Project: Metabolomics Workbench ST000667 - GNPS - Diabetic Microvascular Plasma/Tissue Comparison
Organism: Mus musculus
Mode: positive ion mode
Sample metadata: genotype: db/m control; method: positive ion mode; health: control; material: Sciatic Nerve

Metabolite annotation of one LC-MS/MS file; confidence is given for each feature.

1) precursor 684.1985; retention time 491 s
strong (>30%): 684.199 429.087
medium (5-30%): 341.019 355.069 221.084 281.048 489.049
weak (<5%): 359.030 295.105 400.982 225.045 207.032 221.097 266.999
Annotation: Unknown.

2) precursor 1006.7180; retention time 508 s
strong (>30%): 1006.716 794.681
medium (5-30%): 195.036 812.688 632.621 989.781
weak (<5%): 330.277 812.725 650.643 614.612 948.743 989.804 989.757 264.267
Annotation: Unknown.

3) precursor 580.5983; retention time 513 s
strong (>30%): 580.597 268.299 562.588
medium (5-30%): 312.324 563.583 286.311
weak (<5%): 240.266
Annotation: Not annotated.

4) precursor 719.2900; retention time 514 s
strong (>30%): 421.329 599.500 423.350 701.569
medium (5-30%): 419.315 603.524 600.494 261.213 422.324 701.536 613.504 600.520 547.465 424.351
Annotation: Not annotated.

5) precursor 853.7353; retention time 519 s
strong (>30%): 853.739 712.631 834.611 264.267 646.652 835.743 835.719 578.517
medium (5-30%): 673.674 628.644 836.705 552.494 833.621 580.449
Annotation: Unknown.

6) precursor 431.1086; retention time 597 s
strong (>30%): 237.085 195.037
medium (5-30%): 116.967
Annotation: No confident match or formula.

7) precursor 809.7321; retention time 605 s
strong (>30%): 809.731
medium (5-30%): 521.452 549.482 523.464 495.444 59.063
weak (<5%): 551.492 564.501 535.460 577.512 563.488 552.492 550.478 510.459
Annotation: Not annotated.

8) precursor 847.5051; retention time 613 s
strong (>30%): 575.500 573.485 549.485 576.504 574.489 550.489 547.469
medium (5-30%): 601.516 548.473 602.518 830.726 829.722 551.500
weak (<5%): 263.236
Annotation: Unassigned.

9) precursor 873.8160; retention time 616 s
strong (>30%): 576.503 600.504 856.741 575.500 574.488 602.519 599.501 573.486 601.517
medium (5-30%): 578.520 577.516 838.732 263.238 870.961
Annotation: No annotation.

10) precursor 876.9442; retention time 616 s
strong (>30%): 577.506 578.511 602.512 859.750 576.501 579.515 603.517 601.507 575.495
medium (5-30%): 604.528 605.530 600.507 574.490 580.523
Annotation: No confident match or formula.
